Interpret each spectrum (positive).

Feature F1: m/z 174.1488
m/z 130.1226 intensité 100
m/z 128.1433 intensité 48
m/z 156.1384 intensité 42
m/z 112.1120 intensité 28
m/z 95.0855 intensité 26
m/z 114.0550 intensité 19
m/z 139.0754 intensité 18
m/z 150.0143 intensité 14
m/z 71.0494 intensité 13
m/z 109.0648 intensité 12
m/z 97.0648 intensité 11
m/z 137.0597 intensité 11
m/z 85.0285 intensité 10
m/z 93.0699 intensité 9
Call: C9H20NO2+; most likely C9H19NO2 as [M+H]+. No structure assigned. RT 1.0 min.
Peak assignments: 156.1384: C9H18NO+ | 130.1226: C7H16NO+ | 128.1433: C8H18N+ | 112.1120: C7H14N+ | 97.0648: C6H9O+ | 95.0855: C7H11+ | 93.0699: C7H9+ | 85.0285: C4H5O2+ | 71.0494: C4H7O+

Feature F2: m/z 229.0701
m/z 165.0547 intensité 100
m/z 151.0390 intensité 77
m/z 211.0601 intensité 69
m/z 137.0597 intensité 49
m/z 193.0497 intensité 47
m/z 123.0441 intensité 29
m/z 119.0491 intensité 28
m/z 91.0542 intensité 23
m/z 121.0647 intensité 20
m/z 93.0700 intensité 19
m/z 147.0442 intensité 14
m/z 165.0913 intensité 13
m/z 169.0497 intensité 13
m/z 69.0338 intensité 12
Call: The ion is C10H13O6+. RT 1.0 min.
Peak assignments: 211.0601: C10H11O5+ | 193.0497: C10H9O4+ | 169.0497: C8H9O4+ | 165.0547: C9H9O3+ | 151.0390: C8H7O3+ | 147.0442: C9H7O2+ | 137.0597: C8H9O2+ | 123.0441: C7H7O2+ | 121.0647: C8H9O+ | 119.0491: C8H7O+ | 93.0700: C7H9+ | 91.0542: C7H7+ | 69.0338: C4H5O+

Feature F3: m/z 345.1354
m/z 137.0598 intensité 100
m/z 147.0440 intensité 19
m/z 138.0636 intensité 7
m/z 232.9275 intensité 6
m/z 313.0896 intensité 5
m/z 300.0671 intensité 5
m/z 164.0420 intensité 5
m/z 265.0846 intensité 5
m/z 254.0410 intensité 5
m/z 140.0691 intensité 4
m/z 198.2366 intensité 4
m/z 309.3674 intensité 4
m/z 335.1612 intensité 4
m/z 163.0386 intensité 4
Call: No confident match or formula. RT 1.1 min.

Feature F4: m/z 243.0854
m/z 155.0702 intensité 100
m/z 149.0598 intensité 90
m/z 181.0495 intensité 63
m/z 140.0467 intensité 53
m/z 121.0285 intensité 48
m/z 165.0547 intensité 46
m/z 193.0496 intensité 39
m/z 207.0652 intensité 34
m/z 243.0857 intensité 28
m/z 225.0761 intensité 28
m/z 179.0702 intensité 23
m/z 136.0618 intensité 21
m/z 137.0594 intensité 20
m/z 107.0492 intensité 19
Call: C11H15O6+; most likely C11H14O6 as [M+H]+. No structure assigned. Class: Organooxygen compounds. RT 1.1 min.
Peak assignments: 243.0857: C11H15O6+ (precursor) | 225.0761: C11H13O5+ | 207.0652: C11H11O4+ | 193.0496: C10H9O4+ | 181.0495: C9H9O4+ | 179.0702: C10H11O3+ | 165.0547: C9H9O3+ | 155.0702: C8H11O3+ | 149.0598: C9H9O2+ | 140.0467: C7H8O3+• | 137.0594: C8H9O2+ | 121.0285: C7H5O2+ | 107.0492: C7H7O+
Possible structures for C11H14O6 [M+H]+ (probability): 48% 2,3-dihydroxy-1-(4-hydroxy-3,5-dimethoxyphenyl)propan-1-one, COc1cc(C(=O)C(O)CO)cc(OC)c1O | 4% methyl 2-hydroxy-2-(4-hydroxy-3,5-dimethoxyphenyl)acetate, COC(=O)C(O)c1cc(OC)c(O)c(OC)c1 | 48% not listed

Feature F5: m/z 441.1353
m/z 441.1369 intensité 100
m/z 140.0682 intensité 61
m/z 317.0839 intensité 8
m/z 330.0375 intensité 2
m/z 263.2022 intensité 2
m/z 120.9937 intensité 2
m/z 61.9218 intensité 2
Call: No annotation. RT 1.1 min.

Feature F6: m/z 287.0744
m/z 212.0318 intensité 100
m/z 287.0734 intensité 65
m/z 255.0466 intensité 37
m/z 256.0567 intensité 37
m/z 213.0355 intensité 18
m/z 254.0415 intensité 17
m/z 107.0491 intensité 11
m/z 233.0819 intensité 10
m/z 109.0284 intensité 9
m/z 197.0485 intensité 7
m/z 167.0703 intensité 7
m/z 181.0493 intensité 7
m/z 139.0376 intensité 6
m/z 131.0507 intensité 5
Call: Unknown. RT 1.2 min.

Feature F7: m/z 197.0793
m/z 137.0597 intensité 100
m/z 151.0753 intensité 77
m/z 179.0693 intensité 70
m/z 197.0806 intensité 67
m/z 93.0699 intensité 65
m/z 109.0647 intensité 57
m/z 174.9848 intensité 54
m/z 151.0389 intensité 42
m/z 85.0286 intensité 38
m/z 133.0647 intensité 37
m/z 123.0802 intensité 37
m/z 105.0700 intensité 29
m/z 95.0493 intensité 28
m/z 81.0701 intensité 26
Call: The ion is C10H13O4+. RT 1.2 min.
Peak assignments: 197.0806: C10H13O4+ (precursor) | 179.0693: C10H11O3+ | 151.0753: C9H11O2+ | 151.0389: C8H7O3+ | 137.0597: C8H9O2+ | 133.0647: C9H9O+ | 123.0802: C8H11O+ | 109.0647: C7H9O+ | 105.0700: C8H9+ | 95.0493: C6H7O+ | 93.0699: C7H9+ | 85.0286: C4H5O2+ | 81.0701: C6H9+

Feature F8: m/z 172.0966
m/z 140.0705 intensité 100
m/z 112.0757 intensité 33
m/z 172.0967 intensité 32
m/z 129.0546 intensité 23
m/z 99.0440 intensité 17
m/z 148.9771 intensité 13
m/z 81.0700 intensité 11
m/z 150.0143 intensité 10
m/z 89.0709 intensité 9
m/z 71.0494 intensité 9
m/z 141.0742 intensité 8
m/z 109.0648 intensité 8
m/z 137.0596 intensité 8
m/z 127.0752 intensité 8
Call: C8H14NO3+; most likely C8H13NO3 as [M+H]+. No structure assigned. RT 1.2 min.
Peak assignments: 172.0967: C8H14NO3+ (precursor) | 140.0705: C7H10NO2+ | 137.0596: C8H9O2+ | 129.0546: C6H9O3+ | 127.0752: C7H11O2+ | 112.0757: C6H10NO+ | 109.0648: C7H9O+ | 99.0440: C5H7O2+ | 81.0700: C6H9+ | 71.0494: C4H7O+

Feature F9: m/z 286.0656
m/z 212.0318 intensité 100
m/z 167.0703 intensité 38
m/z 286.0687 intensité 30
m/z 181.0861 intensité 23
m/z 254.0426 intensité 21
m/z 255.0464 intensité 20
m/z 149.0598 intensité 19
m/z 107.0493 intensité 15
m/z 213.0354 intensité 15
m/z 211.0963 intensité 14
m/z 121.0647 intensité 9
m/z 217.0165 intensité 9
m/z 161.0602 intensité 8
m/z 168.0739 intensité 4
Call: Not annotated. RT 1.2 min.

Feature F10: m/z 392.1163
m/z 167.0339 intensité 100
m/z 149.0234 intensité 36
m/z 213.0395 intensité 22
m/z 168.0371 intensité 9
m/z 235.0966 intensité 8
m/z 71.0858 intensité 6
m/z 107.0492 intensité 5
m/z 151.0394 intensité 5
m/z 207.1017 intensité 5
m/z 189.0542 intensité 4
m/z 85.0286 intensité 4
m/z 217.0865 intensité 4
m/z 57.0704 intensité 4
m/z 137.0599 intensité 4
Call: Unassigned. RT 1.2 min.

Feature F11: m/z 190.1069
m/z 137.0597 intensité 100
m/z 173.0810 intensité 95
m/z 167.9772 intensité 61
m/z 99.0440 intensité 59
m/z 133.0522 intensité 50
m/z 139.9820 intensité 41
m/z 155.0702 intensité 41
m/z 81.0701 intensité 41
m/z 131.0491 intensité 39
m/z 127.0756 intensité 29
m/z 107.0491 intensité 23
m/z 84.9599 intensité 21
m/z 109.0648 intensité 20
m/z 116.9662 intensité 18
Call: C8H16NO4+; most likely C8H12O4 as [M+NH4]+. No structure assigned. RT 1.2 min.
Peak assignments: 173.0810: C8H13O4+ | 155.0702: C8H11O3+ | 137.0597: C8H9O2+ | 127.0756: C7H11O2+ | 109.0648: C7H9O+ | 107.0491: C7H7O+ | 99.0440: C5H7O2+ | 81.0701: C6H9+

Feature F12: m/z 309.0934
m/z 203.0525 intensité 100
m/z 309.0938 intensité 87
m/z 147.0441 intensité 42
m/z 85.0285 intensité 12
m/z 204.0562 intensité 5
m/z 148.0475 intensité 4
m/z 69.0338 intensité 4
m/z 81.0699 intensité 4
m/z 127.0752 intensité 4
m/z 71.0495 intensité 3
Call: C13H18NaO7+; most likely C13H18O7 as [M+Na]+. No structure assigned. RT 1.2 min.
Peak assignments: 309.0938: C13H18NaO7+ (precursor) | 203.0525: C6H12NaO6+ | 147.0441: C9H7O2+ | 85.0285: C4H5O2+

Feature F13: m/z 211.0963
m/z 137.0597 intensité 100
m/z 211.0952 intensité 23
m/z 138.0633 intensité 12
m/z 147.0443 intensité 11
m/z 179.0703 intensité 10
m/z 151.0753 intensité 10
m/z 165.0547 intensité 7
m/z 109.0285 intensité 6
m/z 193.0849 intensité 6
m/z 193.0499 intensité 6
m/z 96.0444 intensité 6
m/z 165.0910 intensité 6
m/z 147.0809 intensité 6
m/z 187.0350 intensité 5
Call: The ion is C11H15O4+. RT 1.2 min.
Peak assignments: 211.0952: C11H15O4+ (precursor) | 193.0849: C11H13O3+ | 179.0703: C10H11O3+ | 165.0910: C10H13O2+ | 165.0547: C9H9O3+ | 151.0753: C9H11O2+ | 147.0809: C10H11O+ | 147.0443: C9H7O2+ | 137.0597: C8H9O2+ | 109.0285: C6H5O2+

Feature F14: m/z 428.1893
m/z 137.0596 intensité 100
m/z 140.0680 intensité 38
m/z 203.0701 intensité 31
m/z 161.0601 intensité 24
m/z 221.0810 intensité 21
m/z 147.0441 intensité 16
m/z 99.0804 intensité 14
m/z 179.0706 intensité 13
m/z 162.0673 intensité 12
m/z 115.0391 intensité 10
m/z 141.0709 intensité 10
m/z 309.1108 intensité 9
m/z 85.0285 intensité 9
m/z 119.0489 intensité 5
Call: C20H30NO9+; most likely C20H26O9 as [M+NH4]+. No structure assigned. RT 1.2 min.
Peak assignments: 309.1108: C19H17O4+ | 221.0810: C12H13O4+ | 203.0701: C12H11O3+ | 179.0706: C10H11O3+ | 162.0673: C10H10O2+• | 161.0601: C10H9O2+ | 147.0441: C9H7O2+ | 137.0596: C8H9O2+ | 119.0489: C8H7O+ | 115.0391: C5H7O3+ | 99.0804: C6H11O+ | 85.0285: C4H5O2+
Possible structures for C20H26O9 [M+NH4]+ (probability): 49% COc1cc(C(O)C(CO)Oc2ccc(C(O)C(O)CO)cc2OC)ccc1O | 51% not listed

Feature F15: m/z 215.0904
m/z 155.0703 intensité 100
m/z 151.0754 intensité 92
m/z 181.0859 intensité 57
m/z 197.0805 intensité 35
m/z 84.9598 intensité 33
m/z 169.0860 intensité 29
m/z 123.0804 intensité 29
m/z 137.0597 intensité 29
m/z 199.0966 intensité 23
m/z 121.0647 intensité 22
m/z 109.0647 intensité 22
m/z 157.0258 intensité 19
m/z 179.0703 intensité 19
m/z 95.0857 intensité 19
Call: C10H15O5+; most likely C10H14O5 as [M+H]+. No structure assigned. RT 1.3 min.
Peak assignments: 197.0805: C10H13O4+ | 179.0703: C10H11O3+ | 169.0860: C9H13O3+ | 155.0703: C8H11O3+ | 151.0754: C9H11O2+ | 137.0597: C8H9O2+ | 123.0804: C8H11O+ | 121.0647: C8H9O+ | 109.0647: C7H9O+ | 95.0857: C7H11+

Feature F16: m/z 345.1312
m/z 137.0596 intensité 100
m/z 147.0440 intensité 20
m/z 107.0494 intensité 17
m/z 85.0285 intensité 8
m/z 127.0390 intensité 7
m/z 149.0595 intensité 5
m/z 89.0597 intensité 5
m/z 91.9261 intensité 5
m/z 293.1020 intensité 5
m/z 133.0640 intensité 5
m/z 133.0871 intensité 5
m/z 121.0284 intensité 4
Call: C19H21O6+; most likely C19H20O6 as [M+H]+. No structure assigned. RT 1.3 min.
Peak assignments: 293.1020: C15H17O6+ | 149.0595: C9H9O2+ | 147.0440: C9H7O2+ | 137.0596: C8H9O2+ | 133.0640: C9H9O+ | 127.0390: C6H7O3+ | 121.0284: C7H5O2+ | 107.0494: C7H7O+ | 89.0597: C4H9O2+ | 85.0285: C4H5O2+

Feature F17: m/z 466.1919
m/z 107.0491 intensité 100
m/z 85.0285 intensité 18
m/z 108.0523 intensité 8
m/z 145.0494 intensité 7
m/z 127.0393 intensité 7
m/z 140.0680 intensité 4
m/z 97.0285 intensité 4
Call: C19H32NO12+; most likely C19H28O12 as [M+NH4]+. No structure assigned. Class: Organooxygen compounds. RT 1.3 min.
Peak assignments: 145.0494: C6H9O4+ | 127.0393: C6H7O3+ | 107.0491: C7H7O+ | 97.0285: C5H5O2+ | 85.0285: C4H5O2+

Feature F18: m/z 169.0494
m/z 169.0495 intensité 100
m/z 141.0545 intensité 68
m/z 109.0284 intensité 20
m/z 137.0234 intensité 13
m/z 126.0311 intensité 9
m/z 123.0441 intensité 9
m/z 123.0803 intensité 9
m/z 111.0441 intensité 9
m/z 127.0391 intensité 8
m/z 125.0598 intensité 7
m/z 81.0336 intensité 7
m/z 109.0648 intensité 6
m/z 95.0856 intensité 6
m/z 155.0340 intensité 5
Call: The ion is C8H9O4+. RT 1.3 min.
Peak assignments: 169.0495: C8H9O4+ (precursor) | 155.0340: C7H7O4+ | 141.0545: C7H9O3+ | 137.0234: C7H5O3+ | 127.0391: C6H7O3+ | 126.0311: C6H6O3+• | 125.0598: C7H9O2+ | 123.0441: C7H7O2+ | 111.0441: C6H7O2+ | 109.0284: C6H5O2+ | 81.0336: C5H5O+

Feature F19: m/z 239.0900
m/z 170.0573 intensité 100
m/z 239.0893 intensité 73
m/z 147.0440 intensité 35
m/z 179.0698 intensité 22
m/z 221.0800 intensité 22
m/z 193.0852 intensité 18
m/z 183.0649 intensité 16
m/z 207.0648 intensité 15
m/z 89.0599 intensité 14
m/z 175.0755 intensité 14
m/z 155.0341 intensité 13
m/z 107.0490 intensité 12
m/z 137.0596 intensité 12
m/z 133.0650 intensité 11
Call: Not annotated. RT 1.3 min.

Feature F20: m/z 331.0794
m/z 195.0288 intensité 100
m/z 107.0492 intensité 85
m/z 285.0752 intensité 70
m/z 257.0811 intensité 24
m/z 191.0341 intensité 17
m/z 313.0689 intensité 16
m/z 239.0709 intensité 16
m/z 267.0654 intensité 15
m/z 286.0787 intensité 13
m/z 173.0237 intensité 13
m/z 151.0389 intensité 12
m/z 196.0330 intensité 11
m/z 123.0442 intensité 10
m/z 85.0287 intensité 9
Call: The ion is C17H15O7+. Class: Flavonoids. RT 1.4 min.
Peak assignments: 313.0689: C17H13O6+ | 285.0752: C16H13O5+ | 267.0654: C16H11O4+ | 257.0811: C15H13O4+ | 239.0709: C15H11O3+ | 195.0288: C9H7O5+ | 191.0341: C10H7O4+ | 151.0389: C8H7O3+ | 123.0442: C7H7O2+ | 107.0492: C7H7O+ | 85.0287: C4H5O2+

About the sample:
Organism: Mus musculus
Acquired on: Q Exactive
Preparation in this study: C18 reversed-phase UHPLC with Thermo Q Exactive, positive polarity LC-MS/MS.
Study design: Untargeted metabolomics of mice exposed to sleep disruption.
Strain: C57BL/6N
Method: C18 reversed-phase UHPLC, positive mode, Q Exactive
Treatment: sleep disruption (group not specified)
Study: ONR MouseStudy
Keywords: Sleep disruption
